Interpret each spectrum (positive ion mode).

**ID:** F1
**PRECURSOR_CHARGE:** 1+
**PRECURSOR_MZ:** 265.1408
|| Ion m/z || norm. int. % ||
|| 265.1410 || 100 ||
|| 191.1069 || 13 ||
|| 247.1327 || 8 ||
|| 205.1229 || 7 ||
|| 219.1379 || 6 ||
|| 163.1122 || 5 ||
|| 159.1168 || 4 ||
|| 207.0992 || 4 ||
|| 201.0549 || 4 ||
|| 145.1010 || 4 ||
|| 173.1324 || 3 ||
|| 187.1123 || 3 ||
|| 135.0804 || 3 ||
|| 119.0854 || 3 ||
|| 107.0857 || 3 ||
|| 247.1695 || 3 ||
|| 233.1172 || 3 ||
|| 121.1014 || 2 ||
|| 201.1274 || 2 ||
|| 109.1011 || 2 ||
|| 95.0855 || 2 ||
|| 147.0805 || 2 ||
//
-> Ion formula C13H22NaO4+; adduct and structure open. This ion alone may not settle the call. It comes off at 7.6 min.
Peak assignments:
m/z 265.1410 C13H22NaO4+ (precursor)
m/z 207.0992 C10H16NaO3+ (C3H6O lost)
m/z 205.1229 C13H17O2+ (H5NaO2 lost)
m/z 191.1069 C12H15O2+ (CH7NaO2 lost)
m/z 187.1123 C13H15O+ (H7NaO3 lost)
m/z 173.1324 C13H17+ (H5NaO4 lost)
m/z 163.1122 C11H15O+
m/z 159.1168 C12H15+
m/z 147.0805 C10H11O+
m/z 145.1010 C11H13+
m/z 135.0804 C9H11O+
m/z 121.1014 C9H13+
m/z 119.0854 C9H11+
m/z 109.1011 C8H13+
m/z 107.0857 C8H11+
m/z 95.0855 C7H11+

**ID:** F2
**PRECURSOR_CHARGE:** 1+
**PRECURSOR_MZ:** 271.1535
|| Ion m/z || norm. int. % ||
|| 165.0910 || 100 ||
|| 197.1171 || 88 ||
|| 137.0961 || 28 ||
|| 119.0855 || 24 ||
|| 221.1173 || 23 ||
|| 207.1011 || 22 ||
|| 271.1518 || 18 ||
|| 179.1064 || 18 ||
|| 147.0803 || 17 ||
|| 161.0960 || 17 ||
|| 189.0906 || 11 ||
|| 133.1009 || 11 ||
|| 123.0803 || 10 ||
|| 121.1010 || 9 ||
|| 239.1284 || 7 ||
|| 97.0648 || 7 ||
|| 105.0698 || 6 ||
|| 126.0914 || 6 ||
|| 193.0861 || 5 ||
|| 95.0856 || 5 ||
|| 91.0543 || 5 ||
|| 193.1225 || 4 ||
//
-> Ion C14H23O5+, likely [M+H]+ of C14H22O5; structure open. It comes off at 6.0 min.
Peak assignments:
m/z 271.1518 C14H23O5+ (precursor)
m/z 239.1284 C13H19O4+ (CH4O lost)
m/z 221.1173 C13H17O3+ (CH6O2 lost)
m/z 207.1011 C12H15O3+ (C2H8O2 lost)
m/z 197.1171 C11H17O3+ (C3H6O2 lost)
m/z 193.1225 C12H17O2+ (C2H6O3 lost)
m/z 193.0861 C11H13O3+ (C3H10O2 lost)
m/z 189.0906 C12H13O2+ (C2H10O3 lost)
m/z 179.1064 C11H15O2+ (C3H8O3 lost)
m/z 165.0910 C10H13O2+
m/z 161.0960 C11H13O+
m/z 147.0803 C10H11O+
m/z 137.0961 C9H13O+
m/z 133.1009 C10H13+
m/z 123.0803 C8H11O+
m/z 121.1010 C9H13+
m/z 119.0855 C9H11+
m/z 105.0698 C8H9+
m/z 97.0648 C6H9O+
m/z 95.0856 C7H11+
m/z 91.0543 C7H7+

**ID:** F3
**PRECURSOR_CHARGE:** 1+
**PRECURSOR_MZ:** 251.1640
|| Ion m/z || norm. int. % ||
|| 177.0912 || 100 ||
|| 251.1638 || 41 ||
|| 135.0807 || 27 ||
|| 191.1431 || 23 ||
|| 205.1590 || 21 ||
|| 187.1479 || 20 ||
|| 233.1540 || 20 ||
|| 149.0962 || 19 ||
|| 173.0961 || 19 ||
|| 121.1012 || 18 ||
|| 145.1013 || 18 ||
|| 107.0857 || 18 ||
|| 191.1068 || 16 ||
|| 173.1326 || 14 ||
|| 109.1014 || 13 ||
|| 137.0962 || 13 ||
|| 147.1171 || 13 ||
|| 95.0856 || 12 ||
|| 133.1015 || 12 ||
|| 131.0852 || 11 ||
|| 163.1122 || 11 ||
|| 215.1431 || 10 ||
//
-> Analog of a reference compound (CC(C(=O)O)=C1CCC2(C)CCC(=O)C(C)C2C1=O); mass difference -13.9793, +H2 -O. That gives C15H22O3 ([M+H]+). The link is tentative. It comes off at 7.7 min.
Peak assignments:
m/z 251.1638 C15H23O3+ (precursor)
m/z 233.1540 C15H21O2+ (H2O lost)
m/z 215.1431 C15H19O+ (2 H2O lost)
m/z 205.1590 C14H21O+ (CH2O2 lost)
m/z 191.1431 C13H19O+ (C2H4O2 lost)
m/z 191.1068 C12H15O2+ (C3H8O lost)
m/z 187.1479 C14H19+ (CH2O2 + H2O lost)
m/z 177.0912 C11H13O2+ (C4H10O lost)
m/z 173.1326 C13H17+ (C2H6O3 lost)
m/z 173.0961 C12H13O+ (C3H10O2 lost)
m/z 163.1122 C11H15O+ (C4H8O2 lost)
m/z 149.0962 C10H13O+
m/z 147.1171 C11H15+
m/z 145.1013 C11H13+
m/z 137.0962 C9H13O+
m/z 135.0807 C9H11O+
m/z 133.1015 C10H13+
m/z 131.0852 C10H11+
m/z 121.1012 C9H13+
m/z 109.1014 C8H13+
m/z 107.0857 C8H11+
m/z 95.0856 C7H11+

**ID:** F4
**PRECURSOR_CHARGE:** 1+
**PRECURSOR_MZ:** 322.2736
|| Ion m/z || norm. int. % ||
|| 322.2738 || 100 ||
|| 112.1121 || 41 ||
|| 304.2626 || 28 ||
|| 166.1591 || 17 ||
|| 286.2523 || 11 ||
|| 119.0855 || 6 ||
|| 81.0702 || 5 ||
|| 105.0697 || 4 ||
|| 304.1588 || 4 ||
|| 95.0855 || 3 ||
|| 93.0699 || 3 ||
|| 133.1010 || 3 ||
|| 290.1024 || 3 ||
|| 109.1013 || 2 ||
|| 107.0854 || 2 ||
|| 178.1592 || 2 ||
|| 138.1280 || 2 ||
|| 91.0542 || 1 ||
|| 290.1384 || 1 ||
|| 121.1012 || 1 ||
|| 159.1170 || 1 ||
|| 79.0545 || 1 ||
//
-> Ion formula C20H36NO2+; adduct and structure open. It comes off at 6.5 min.
Possible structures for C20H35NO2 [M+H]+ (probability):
CCC(O)C(C)=CCC(C)C=C1CN2CCCCC2C(C)(O)C1: 18%
none of these: 82%
Peak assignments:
m/z 322.2738 C20H36NO2+ (precursor)
m/z 304.2626 C20H34NO+ (H2O lost)
m/z 286.2523 C20H32N+ (2 H2O lost)
m/z 178.1592 C12H20N+
m/z 166.1591 C11H20N+
m/z 133.1010 C10H13+
m/z 119.0855 C9H11+
m/z 112.1121 C7H14N+
m/z 109.1013 C8H13+
m/z 107.0854 C8H11+
m/z 105.0697 C8H9+
m/z 95.0855 C7H11+
m/z 93.0699 C7H9+
m/z 81.0702 C6H9+

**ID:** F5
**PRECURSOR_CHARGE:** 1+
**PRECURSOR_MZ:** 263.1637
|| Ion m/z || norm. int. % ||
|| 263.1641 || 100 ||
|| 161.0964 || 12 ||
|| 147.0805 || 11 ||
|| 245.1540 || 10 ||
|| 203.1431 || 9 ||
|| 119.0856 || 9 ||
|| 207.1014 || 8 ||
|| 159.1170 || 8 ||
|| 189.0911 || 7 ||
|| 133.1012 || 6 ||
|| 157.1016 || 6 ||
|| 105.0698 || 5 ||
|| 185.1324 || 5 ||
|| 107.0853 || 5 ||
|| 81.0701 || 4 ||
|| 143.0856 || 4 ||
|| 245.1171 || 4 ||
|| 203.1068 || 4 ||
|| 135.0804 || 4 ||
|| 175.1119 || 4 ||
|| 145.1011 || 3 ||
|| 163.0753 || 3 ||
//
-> Level 3: related to the [M+H]+ ion of Damsin, C=C1C(=O)OC2C1CCC(C)C1CCC(=O)C12C, with +CH2 (+14.0157 Da). Ion C16H23O3+, neutral C16H22O3. The link is tentative. It comes off at 7.9 min.
Peak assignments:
m/z 263.1641 C16H23O3+ (precursor)
m/z 245.1540 C16H21O2+ (H2O lost)
m/z 203.1431 C14H19O+ (C2H4O2 lost)
m/z 203.1068 C13H15O2+ (C3H8O lost)
m/z 189.0911 C12H13O2+ (C4H10O lost)
m/z 185.1324 C14H17+ (C2H6O3 lost)
m/z 175.1119 C12H15O+ (C4H8O2 lost)
m/z 161.0964 C11H13O+
m/z 159.1170 C12H15+
m/z 157.1016 C12H13+
m/z 147.0805 C10H11O+
m/z 145.1011 C11H13+
m/z 143.0856 C11H11+
m/z 135.0804 C9H11O+
m/z 133.1012 C10H13+
m/z 119.0856 C9H11+
m/z 107.0853 C8H11+
m/z 105.0698 C8H9+
m/z 81.0701 C6H9+

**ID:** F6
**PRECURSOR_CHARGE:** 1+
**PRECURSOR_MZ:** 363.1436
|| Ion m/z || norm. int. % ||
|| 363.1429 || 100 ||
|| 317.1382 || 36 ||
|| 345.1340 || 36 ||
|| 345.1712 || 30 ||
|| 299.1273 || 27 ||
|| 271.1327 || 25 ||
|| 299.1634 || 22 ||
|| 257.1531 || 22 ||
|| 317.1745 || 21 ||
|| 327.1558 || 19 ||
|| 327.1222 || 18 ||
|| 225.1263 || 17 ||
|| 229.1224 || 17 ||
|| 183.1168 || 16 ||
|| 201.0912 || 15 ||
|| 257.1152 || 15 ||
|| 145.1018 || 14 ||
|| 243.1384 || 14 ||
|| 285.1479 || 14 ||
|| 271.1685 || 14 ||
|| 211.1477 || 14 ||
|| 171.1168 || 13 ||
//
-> Ion formula C19H23O7+; adduct and structure open. It comes off at 5.5 min.
Peak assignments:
m/z 363.1429 C19H23O7+ (precursor)
m/z 345.1340 C19H21O6+ (H2O lost)
m/z 327.1222 C19H19O5+ (2 H2O lost)
m/z 317.1382 C18H21O5+ (CH2O2 lost)
m/z 299.1273 C18H19O4+ (CH2O2 + H2O lost)
m/z 285.1479 C18H21O3+ (CH2O4 lost)
m/z 271.1327 C17H19O3+ (C2H4O4 lost)
m/z 257.1531 C17H21O2+
m/z 243.1384 C16H19O2+
m/z 229.1224 C15H17O2+
m/z 211.1477 C16H19+
m/z 201.0912 C13H13O2+
m/z 183.1168 C14H15+
m/z 171.1168 C13H15+
m/z 145.1018 C11H13+

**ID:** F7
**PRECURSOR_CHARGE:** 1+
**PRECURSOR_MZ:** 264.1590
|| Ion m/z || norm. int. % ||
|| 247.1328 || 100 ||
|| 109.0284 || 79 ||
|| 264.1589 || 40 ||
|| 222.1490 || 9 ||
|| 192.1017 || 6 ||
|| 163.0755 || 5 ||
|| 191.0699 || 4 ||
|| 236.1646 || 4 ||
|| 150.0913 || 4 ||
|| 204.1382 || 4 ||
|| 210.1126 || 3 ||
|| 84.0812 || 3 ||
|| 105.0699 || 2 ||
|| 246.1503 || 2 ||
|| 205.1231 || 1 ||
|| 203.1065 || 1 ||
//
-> Ion formula C15H22NO3+; adduct and structure open. It comes off at 6.6 min.
Peak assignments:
m/z 264.1589 C15H22NO3+ (precursor)
m/z 247.1328 C15H19O3+ (NH3 lost)
m/z 222.1490 C13H20NO2+ (C2H2O lost)
m/z 192.1017 C11H14NO2+ (C4H8O lost)
m/z 191.0699 C11H11O3+ (C4H11N lost)
m/z 163.0755 C10H11O2+
m/z 109.0284 C6H5O2+

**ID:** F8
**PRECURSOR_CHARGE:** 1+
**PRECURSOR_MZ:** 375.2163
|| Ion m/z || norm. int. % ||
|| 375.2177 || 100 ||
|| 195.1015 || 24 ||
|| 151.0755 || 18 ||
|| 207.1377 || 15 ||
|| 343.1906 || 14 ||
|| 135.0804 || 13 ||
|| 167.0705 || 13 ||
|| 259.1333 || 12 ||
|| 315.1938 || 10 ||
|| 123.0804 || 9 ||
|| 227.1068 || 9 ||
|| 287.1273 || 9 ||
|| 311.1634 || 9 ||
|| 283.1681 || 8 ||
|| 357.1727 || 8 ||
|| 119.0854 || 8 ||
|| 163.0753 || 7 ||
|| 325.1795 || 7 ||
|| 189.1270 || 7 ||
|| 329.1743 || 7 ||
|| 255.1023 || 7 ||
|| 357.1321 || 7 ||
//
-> Ion formula C22H31O5+; adduct and structure open. Likely class: Prenol lipids. It comes off at 6.1 min.
Possible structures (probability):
COC1=CC(C)C2CC3OC(=O)CC4C(C)=C(OC)CC(C2(C)C1=O)C34C as [M+H]+: 20%
Nigakilactone B, COC1=CC(C)C2CC3OC(=O)CC4C(C)C(OC)C(O)C(C2(C)C1=O)C34C as [M+H-H2O]+: 13%
none of these: 67%
Peak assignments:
m/z 375.2177 C22H31O5+ (precursor)
m/z 343.1906 C21H27O4+ (CH4O lost)
m/z 329.1743 C20H25O4+ (C2H6O lost)
m/z 325.1795 C21H25O3+ (CH6O2 lost)
m/z 311.1634 C20H23O3+ (C2H8O2 lost)
m/z 287.1273 C17H19O4+ (C5H12O lost)
m/z 259.1333 C16H19O3+
m/z 227.1068 C15H15O2+
m/z 207.1377 C13H19O2+
m/z 195.1015 C11H15O3+
m/z 189.1270 C13H17O+
m/z 167.0705 C9H11O3+
m/z 163.0753 C10H11O2+
m/z 151.0755 C9H11O2+
m/z 135.0804 C9H11O+
m/z 123.0804 C8H11O+
m/z 119.0854 C9H11+

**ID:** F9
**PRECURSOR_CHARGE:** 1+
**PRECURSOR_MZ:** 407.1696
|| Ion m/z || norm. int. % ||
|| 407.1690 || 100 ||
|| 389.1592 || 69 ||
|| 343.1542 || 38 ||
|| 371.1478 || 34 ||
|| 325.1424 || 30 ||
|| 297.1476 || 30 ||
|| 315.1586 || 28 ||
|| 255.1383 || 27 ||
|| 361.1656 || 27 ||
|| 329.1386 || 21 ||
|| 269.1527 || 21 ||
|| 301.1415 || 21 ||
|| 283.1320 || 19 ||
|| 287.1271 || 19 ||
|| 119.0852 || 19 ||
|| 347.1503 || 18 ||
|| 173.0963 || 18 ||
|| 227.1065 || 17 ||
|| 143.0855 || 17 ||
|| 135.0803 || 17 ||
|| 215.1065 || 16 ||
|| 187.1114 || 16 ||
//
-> Ion C21H27O8+, likely [M+H]+ of C21H26O8; structure open. It comes off at 5.5 min.
Peak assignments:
m/z 407.1690 C21H27O8+ (precursor)
m/z 389.1592 C21H25O7+ (H2O lost)
m/z 371.1478 C21H23O6+ (2 H2O lost)
m/z 361.1656 C20H25O6+ (CH2O2 lost)
m/z 343.1542 C20H23O5+ (CH2O2 + H2O lost)
m/z 329.1386 C19H21O5+ (C2H6O3 lost)
m/z 325.1424 C20H21O4+ (CH6O4 lost)
m/z 315.1586 C19H23O4+ (C2H4O4 lost)
m/z 297.1476 C19H21O3+
m/z 287.1271 C17H19O4+
m/z 283.1320 C18H19O3+
m/z 269.1527 C18H21O2+
m/z 255.1383 C17H19O2+
m/z 227.1065 C15H15O2+
m/z 215.1065 C14H15O2+
m/z 187.1114 C13H15O+
m/z 173.0963 C12H13O+
m/z 143.0855 C11H11+
m/z 135.0803 C9H11O+
m/z 119.0852 C9H11+

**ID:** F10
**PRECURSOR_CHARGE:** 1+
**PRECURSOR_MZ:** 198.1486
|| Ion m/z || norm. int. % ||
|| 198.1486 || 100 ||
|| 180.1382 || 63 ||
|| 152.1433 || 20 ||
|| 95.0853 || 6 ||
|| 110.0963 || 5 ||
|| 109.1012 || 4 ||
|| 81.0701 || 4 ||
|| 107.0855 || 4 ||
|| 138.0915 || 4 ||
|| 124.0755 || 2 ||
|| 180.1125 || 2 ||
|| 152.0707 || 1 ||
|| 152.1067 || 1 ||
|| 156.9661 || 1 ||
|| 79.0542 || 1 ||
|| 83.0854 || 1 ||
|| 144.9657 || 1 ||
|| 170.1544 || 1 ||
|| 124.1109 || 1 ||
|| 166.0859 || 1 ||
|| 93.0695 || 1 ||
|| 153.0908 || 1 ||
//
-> Ion formula C11H20NO2+; adduct and structure open. It comes off at 5.5 min.
Peak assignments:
m/z 198.1486 C11H20NO2+ (precursor)
m/z 180.1382 C11H18NO+ (H2O lost)
m/z 152.1433 C10H18N+ (CH2O2 lost)
m/z 138.0915 C8H12NO+ (C3H8O lost)
m/z 110.0963 C7H12N+ (C4H8O2 lost)
m/z 109.1012 C8H13+ (C3H7NO2 lost)
m/z 107.0855 C8H11+ (C3H9NO2 lost)
m/z 95.0853 C7H11+
m/z 81.0701 C6H9+

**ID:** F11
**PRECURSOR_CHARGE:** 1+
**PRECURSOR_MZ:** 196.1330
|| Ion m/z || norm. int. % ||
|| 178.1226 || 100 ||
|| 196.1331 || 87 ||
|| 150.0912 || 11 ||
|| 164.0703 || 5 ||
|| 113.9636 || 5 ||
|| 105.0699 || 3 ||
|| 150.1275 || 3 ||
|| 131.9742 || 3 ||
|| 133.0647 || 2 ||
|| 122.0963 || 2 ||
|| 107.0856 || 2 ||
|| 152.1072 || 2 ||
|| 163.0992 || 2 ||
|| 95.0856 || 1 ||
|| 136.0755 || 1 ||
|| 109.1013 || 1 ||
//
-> Ion formula C11H18NO2+; adduct and structure open. It comes off at 6.0 min.
Peak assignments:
m/z 196.1331 C11H18NO2+ (precursor)
m/z 178.1226 C11H16NO+ (H2O lost)
m/z 150.0912 C9H12NO+ (C2H6O lost)

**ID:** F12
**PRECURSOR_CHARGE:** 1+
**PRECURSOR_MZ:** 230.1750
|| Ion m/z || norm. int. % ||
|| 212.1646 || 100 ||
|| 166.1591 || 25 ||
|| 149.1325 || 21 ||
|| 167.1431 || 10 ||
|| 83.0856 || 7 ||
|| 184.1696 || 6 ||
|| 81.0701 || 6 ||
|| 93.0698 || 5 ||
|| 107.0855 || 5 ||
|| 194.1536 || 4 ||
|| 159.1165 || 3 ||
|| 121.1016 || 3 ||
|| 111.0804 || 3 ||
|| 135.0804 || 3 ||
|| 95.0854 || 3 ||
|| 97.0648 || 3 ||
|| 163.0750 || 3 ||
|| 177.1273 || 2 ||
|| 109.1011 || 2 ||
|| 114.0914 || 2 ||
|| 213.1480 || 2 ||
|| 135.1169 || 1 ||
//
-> Ion C12H24NO3+, likely [M+H]+ of C12H23NO3; structure open. Likely class: Fatty Acyls. It comes off at 6.6 min.
Possible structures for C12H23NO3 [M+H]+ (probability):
12-amino-12-oxododecanoic acid, NC(=O)CCCCCCCCCCC(=O)O (in silico): 21%
none of these: 79%
Peak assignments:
m/z 212.1646 C12H22NO2+ (H2O lost)
m/z 194.1536 C12H20NO+ (2 H2O lost)
m/z 184.1696 C11H22NO+ (CH2O2 lost)
m/z 167.1431 C11H19O+ (CH5NO2 lost)
m/z 166.1591 C11H20N+ (CH2O2 + H2O lost)
m/z 149.1325 C11H17+ (CH7NO3 lost)
m/z 107.0855 C8H11+
m/z 93.0698 C7H9+
m/z 83.0856 C6H11+
m/z 81.0701 C6H9+

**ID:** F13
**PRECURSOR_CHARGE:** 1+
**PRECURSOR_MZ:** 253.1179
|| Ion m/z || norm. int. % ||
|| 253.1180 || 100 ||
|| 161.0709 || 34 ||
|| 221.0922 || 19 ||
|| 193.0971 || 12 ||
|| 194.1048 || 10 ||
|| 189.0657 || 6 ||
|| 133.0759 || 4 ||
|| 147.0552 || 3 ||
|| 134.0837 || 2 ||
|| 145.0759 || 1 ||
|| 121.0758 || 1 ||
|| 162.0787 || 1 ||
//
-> Ion formula C12H17N2O4+; adduct and structure open. It comes off at 5.6 min.
Peak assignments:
m/z 253.1180 C12H17N2O4+ (precursor)
m/z 221.0922 C11H13N2O3+ (CH4O lost)
m/z 194.1048 C10H14N2O2+•
m/z 193.0971 C10H13N2O2+ (C2H4O2 lost)
m/z 189.0657 C10H9N2O2+ (C2H8O2 lost)
m/z 161.0709 C9H9N2O+ (C3H8O3 lost)
m/z 147.0552 C8H7N2O+
m/z 133.0759 C8H9N2+

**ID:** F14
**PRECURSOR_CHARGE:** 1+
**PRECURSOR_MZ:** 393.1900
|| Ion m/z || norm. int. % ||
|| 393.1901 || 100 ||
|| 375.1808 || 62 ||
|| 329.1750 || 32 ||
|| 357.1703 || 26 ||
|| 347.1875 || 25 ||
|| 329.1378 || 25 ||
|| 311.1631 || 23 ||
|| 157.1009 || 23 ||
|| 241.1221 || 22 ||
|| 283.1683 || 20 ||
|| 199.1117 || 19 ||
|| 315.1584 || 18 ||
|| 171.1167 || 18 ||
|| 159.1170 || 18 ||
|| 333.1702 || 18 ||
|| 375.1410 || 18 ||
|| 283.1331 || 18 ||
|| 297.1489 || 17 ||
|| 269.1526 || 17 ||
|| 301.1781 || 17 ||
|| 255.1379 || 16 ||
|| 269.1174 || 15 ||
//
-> Ion C21H29O7+, likely [M+H]+ of C21H28O7; structure open. It comes off at 6.6 min.
Peak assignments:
m/z 393.1901 C21H29O7+ (precursor)
m/z 375.1808 C21H27O6+ (H2O lost)
m/z 357.1703 C21H25O5+ (2 H2O lost)
m/z 333.1702 C19H25O5+ (C2H4O2 lost)
m/z 329.1750 C20H25O4+ (CH2O2 + H2O lost)
m/z 329.1378 C19H21O5+ (C2H8O2 lost)
m/z 315.1584 C19H23O4+ (C2H6O3 lost)
m/z 311.1631 C20H23O3+ (CH6O4 lost)
m/z 297.1489 C19H21O3+ (C2H8O4 lost)
m/z 283.1683 C19H23O2+
m/z 283.1331 C18H19O3+
m/z 255.1379 C17H19O2+
m/z 241.1221 C16H17O2+
m/z 199.1117 C14H15O+
m/z 171.1167 C13H15+
m/z 159.1170 C12H15+
m/z 157.1009 C12H13+

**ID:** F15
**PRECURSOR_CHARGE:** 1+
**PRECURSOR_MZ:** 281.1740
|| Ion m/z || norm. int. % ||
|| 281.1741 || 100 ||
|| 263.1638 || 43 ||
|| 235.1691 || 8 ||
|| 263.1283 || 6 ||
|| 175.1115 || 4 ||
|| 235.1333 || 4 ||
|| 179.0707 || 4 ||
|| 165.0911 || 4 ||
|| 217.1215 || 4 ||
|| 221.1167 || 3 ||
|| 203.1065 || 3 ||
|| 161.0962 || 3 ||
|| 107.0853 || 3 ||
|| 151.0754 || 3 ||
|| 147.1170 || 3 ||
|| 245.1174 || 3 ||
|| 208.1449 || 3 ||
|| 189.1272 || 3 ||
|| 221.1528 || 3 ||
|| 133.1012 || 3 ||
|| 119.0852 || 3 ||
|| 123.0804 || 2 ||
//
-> Ion C16H25O4+, likely [M+H]+ of C16H24O4; structure open. It comes off at 5.6 min.
Peak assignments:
m/z 281.1741 C16H25O4+ (precursor)
m/z 263.1638 C16H23O3+ (H2O lost)
m/z 235.1691 C15H23O2+ (CH2O2 lost)
m/z 235.1333 C14H19O3+ (C2H6O lost)
m/z 221.1528 C14H21O2+ (C2H4O2 lost)
m/z 221.1167 C13H17O3+ (C3H8O lost)
m/z 217.1215 C14H17O2+ (C2H8O2 lost)
m/z 203.1065 C13H15O2+ (C3H10O2 lost)
m/z 189.1272 C13H17O+ (C3H8O3 lost)
m/z 179.0707 C10H11O3+
m/z 175.1115 C12H15O+
m/z 165.0911 C10H13O2+
m/z 161.0962 C11H13O+
m/z 151.0754 C9H11O2+
m/z 147.1170 C11H15+
m/z 133.1012 C10H13+
m/z 123.0804 C8H11O+
m/z 119.0852 C9H11+
m/z 107.0853 C8H11+

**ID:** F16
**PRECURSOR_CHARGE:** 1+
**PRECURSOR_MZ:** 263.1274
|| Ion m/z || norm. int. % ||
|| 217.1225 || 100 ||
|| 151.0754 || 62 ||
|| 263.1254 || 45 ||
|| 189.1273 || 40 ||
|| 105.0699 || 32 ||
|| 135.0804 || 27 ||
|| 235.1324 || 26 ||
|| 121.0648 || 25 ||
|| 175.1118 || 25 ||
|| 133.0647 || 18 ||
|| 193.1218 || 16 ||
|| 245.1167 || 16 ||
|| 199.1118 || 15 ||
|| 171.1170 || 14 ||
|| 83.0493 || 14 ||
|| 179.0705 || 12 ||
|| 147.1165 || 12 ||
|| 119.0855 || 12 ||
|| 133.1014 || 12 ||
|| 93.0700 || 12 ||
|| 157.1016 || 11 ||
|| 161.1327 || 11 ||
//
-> Level 3: related to the [M+H]+ ion of a known compound, CC(C(=O)O)=C1CCC2(C)CCC(=O)C(C)C2C1=O, with -H2 (-2.0157 Da). So [M+H]+ of C15H18O4. Treat the relationship as a lead only. It comes off at 6.3 min.
Peak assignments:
m/z 263.1254 C15H19O4+ (precursor)
m/z 245.1167 C15H17O3+ (H2O lost)
m/z 235.1324 C14H19O3+ (CO lost)
m/z 217.1225 C14H17O2+ (CH2O2 lost)
m/z 199.1118 C14H15O+ (CH2O2 + H2O lost)
m/z 189.1273 C13H17O+ (C2H2O3 lost)
m/z 175.1118 C12H15O+ (C3H4O3 lost)
m/z 171.1170 C13H15+ (C2H4O4 lost)
m/z 161.1327 C12H17+
m/z 157.1016 C12H13+
m/z 151.0754 C9H11O2+
m/z 147.1165 C11H15+
m/z 135.0804 C9H11O+
m/z 133.1014 C10H13+
m/z 133.0647 C9H9O+
m/z 121.0648 C8H9O+
m/z 119.0855 C9H11+
m/z 105.0699 C8H9+
m/z 93.0700 C7H9+
m/z 83.0493 C5H7O+

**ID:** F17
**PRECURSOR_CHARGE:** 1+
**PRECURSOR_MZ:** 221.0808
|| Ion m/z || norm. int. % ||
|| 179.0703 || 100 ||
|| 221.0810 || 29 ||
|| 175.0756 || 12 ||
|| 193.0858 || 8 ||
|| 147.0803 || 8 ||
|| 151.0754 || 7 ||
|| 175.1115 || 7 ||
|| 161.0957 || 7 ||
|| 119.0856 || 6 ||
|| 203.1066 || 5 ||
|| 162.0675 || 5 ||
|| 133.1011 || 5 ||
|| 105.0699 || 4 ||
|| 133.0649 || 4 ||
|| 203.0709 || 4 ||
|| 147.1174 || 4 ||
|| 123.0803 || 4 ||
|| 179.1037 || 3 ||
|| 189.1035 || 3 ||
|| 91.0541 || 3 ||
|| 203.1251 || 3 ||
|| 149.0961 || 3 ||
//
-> Ion formula C12H13O4+; adduct and structure open. It comes off at 6.3 min.
Peak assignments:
m/z 221.0810 C12H13O4+ (precursor)
m/z 193.0858 C11H13O3+ (CO lost)
m/z 179.0703 C10H11O3+ (C2H2O lost)
m/z 175.0756 C11H11O2+ (CH2O2 lost)
m/z 151.0754 C9H11O2+ (C3H2O2 lost)
m/z 147.0803 C10H11O+ (C2H2O3 lost)
m/z 133.1011 C10H13+ (C2O4 lost)
m/z 119.0856 C9H11+

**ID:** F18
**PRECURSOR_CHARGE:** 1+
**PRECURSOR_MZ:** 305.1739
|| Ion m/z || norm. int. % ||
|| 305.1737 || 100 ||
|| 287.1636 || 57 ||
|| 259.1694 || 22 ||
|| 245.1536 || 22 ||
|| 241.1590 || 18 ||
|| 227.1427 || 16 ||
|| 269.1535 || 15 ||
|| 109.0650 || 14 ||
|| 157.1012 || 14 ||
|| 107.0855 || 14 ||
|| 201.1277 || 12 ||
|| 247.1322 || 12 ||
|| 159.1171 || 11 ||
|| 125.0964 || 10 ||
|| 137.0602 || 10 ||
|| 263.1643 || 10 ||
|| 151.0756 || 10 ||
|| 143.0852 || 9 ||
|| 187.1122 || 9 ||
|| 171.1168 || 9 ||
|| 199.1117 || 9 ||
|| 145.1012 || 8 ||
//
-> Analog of parthenolide (C=C1C(=O)OC2C1CCC(C)=CCCC1(C)OC21); mass difference +56.0262, +C3H4O. Likely C18H24O4, observed as [M+H]+. The formula is firmer than the structure. It comes off at 7.3 min.
Peak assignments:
m/z 305.1737 C18H25O4+ (precursor)
m/z 287.1636 C18H23O3+ (H2O lost)
m/z 269.1535 C18H21O2+ (2 H2O lost)
m/z 259.1694 C17H23O2+ (CH2O2 lost)
m/z 247.1322 C15H19O3+ (C3H6O lost)
m/z 245.1536 C16H21O2+ (C2H4O2 lost)
m/z 241.1590 C17H21O+ (CH2O2 + H2O lost)
m/z 227.1427 C16H19O+ (C2H6O3 lost)
m/z 201.1277 C14H17O+
m/z 199.1117 C14H15O+
m/z 187.1122 C13H15O+
m/z 171.1168 C13H15+
m/z 159.1171 C12H15+
m/z 157.1012 C12H13+
m/z 151.0756 C9H11O2+
m/z 145.1012 C11H13+
m/z 143.0852 C11H11+
m/z 137.0602 C8H9O2+
m/z 125.0964 C8H13O+
m/z 109.0650 C7H9O+
m/z 107.0855 C8H11+

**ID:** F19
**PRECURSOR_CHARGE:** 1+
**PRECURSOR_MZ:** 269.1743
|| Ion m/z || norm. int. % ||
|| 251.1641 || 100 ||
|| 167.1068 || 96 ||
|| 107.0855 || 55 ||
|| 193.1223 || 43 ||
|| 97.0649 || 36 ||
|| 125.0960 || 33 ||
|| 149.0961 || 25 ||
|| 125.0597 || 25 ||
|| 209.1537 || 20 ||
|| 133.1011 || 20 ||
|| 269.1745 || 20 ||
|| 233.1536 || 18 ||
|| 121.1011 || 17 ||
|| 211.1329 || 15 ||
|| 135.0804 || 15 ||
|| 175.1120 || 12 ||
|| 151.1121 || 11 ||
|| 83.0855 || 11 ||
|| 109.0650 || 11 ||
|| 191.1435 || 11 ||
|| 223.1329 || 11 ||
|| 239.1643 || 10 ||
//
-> Ion formula C15H25O4+; adduct and structure open. It comes off at 7.0 min.
Peak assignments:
m/z 269.1745 C15H25O4+ (precursor)
m/z 251.1641 C15H23O3+ (H2O lost)
m/z 239.1643 C14H23O3+ (CH2O lost)
m/z 233.1536 C15H21O2+ (2 H2O lost)
m/z 223.1329 C13H19O3+ (C2H6O lost)
m/z 211.1329 C12H19O3+ (C3H6O lost)
m/z 209.1537 C13H21O2+ (C2H4O2 lost)
m/z 193.1223 C12H17O2+ (C3H8O2 lost)
m/z 191.1435 C13H19O+ (C2H6O3 lost)
m/z 175.1120 C12H15O+ (C3H10O3 lost)
m/z 167.1068 C10H15O2+
m/z 151.1121 C10H15O+
m/z 149.0961 C10H13O+
m/z 135.0804 C9H11O+
m/z 133.1011 C10H13+
m/z 125.0960 C8H13O+
m/z 125.0597 C7H9O2+
m/z 121.1011 C9H13+
m/z 109.0650 C7H9O+
m/z 107.0855 C8H11+
m/z 97.0649 C6H9O+
m/z 83.0855 C6H11+

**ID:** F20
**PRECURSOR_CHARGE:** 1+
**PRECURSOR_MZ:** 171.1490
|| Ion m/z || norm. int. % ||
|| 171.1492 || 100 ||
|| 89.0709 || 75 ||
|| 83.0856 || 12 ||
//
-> Ion C9H19N2O+, likely [M+H]+ of C9H18N2O; structure open. It comes off at 5.5 min.
Possible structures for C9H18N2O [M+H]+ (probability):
2-amino-N-cyclohexylpropanamide, CC(N)C(=O)NC1CCCCC1: 8%
2-(methylamino)-N-(1-methylcyclopentyl)acetamide, CNCC(=O)NC1(C)CCCC1: 4%
1-Cyclohexyl-3-ethylurea, CCNC(=O)NC1CCCCC1: 4%
none of these: 84%
Peak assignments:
m/z 171.1492 C9H19N2O+ (precursor)
m/z 89.0709 C3H9N2O+ (C6H10 lost)
m/z 83.0856 C6H11+ (C3H8N2O lost)

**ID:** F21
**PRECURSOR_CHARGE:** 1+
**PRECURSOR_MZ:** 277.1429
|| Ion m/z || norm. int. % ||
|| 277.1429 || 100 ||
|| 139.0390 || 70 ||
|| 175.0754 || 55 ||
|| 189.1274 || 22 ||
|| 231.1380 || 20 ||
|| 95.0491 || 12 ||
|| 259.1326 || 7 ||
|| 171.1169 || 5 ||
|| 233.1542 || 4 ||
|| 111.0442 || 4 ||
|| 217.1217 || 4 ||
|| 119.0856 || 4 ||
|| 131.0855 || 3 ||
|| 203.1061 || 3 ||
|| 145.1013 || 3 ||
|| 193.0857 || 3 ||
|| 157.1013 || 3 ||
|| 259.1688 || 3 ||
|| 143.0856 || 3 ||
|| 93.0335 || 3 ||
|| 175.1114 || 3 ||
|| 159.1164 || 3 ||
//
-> Ion formula C16H21O4+; adduct and structure open. It comes off at 7.3 min.
Peak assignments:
m/z 277.1429 C16H21O4+ (precursor)
m/z 259.1326 C16H19O3+ (H2O lost)
m/z 233.1542 C15H21O2+ (CO2 lost)
m/z 231.1380 C15H19O2+ (CH2O2 lost)
m/z 217.1217 C14H17O2+ (C2H4O2 lost)
m/z 203.1061 C13H15O2+ (C3H6O2 lost)
m/z 193.0857 C11H13O3+ (C5H8O lost)
m/z 189.1274 C13H17O+ (C3H4O3 lost)
m/z 175.0754 C11H11O2+
m/z 171.1169 C13H15+
m/z 157.1013 C12H13+
m/z 145.1013 C11H13+
m/z 139.0390 C7H7O3+
m/z 131.0855 C10H11+
m/z 119.0856 C9H11+
m/z 111.0442 C6H7O2+
m/z 95.0491 C6H7O+

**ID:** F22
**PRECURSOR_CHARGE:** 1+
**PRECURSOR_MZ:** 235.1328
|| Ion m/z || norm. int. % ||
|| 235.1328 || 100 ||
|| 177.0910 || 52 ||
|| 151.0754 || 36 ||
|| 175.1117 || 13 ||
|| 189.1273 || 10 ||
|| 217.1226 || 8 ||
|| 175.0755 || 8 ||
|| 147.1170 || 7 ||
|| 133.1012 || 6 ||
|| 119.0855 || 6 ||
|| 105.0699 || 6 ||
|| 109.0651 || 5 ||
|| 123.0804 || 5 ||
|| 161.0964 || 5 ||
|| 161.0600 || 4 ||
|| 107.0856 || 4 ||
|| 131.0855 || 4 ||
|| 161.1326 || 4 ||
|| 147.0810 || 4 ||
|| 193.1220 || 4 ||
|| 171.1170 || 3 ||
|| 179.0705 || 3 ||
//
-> Ion C14H19O3+, likely [M+H]+ of C14H18O3; structure open. It comes off at 7.2 min.
Peak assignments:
m/z 235.1328 C14H19O3+ (precursor)
m/z 217.1226 C14H17O2+ (H2O lost)
m/z 193.1220 C12H17O2+ (C2H2O lost)
m/z 189.1273 C13H17O+ (CH2O2 lost)
m/z 179.0705 C10H11O3+ (C4H8 lost)
m/z 177.0910 C11H13O2+ (C3H6O lost)
m/z 175.1117 C12H15O+ (C2H4O2 lost)
m/z 175.0755 C11H11O2+ (C3H8O lost)
m/z 171.1170 C13H15+ (CH2O2 + H2O lost)
m/z 161.1326 C12H17+ (C2H2O3 lost)
m/z 161.0964 C11H13O+ (C3H6O2 lost)
m/z 161.0600 C10H9O2+ (C4H10O lost)
m/z 151.0754 C9H11O2+ (C5H8O lost)
m/z 147.1170 C11H15+ (C3H4O3 lost)
m/z 147.0810 C10H11O+ (C4H8O2 lost)
m/z 133.1012 C10H13+
m/z 131.0855 C10H11+
m/z 123.0804 C8H11O+
m/z 119.0855 C9H11+
m/z 109.0651 C7H9O+
m/z 107.0856 C8H11+
m/z 105.0699 C8H9+

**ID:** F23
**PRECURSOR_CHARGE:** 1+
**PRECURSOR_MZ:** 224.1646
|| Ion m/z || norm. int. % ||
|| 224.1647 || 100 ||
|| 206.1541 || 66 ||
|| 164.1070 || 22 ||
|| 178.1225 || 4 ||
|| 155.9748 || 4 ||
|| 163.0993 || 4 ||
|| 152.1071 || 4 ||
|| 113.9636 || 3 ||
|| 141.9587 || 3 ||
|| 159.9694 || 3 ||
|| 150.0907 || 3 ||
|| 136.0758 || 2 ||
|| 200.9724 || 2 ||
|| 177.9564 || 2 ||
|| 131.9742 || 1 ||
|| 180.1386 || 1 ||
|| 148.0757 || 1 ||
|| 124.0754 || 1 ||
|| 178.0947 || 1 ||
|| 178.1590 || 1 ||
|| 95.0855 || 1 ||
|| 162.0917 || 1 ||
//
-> Ion C13H22NO2+, likely [M+H]+ of C13H21NO2; structure open. It comes off at 8.0 min.
Peak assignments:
m/z 224.1647 C13H22NO2+ (precursor)
m/z 206.1541 C13H20NO+ (H2O lost)
m/z 178.1225 C11H16NO+ (C2H6O lost)
m/z 164.1070 C10H14NO+ (C3H8O lost)
m/z 152.1071 C9H14NO+ (C4H8O lost)

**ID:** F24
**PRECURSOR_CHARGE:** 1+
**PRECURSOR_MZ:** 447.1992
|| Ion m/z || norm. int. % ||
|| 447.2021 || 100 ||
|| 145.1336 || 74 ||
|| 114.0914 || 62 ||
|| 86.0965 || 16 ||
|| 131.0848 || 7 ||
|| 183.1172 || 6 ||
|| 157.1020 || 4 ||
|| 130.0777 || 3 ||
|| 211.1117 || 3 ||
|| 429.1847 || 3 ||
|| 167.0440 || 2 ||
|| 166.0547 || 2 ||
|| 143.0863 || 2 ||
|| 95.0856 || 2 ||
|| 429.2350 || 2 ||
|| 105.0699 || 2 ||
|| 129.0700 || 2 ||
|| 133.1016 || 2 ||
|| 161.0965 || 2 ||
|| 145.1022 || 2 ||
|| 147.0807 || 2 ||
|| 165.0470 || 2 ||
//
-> Unknown. It comes off at 7.3 min.

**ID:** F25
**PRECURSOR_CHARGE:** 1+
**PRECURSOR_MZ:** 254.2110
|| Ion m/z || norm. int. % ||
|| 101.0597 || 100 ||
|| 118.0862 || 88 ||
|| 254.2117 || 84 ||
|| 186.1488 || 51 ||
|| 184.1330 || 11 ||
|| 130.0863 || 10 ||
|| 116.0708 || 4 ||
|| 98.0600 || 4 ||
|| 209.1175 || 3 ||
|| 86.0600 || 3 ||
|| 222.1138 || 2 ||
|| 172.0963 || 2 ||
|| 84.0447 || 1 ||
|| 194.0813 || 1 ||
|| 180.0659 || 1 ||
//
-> Ion formula C15H28NO2+; adduct and structure open. It comes off at 5.7 min.
Peak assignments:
m/z 254.2117 C15H28NO2+ (precursor)
m/z 186.1488 C10H20NO2+ (C5H8 lost)
m/z 184.1330 C10H18NO2+ (C5H10 lost)
m/z 130.0863 C6H12NO2+
m/z 118.0862 C5H12NO2+
m/z 116.0708 C5H10NO2+
m/z 101.0597 C5H9O2+

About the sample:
Source given for the study: environmental samples
Acquired on: Q Exactive
Material: seawater dissolved organic matter
Extract: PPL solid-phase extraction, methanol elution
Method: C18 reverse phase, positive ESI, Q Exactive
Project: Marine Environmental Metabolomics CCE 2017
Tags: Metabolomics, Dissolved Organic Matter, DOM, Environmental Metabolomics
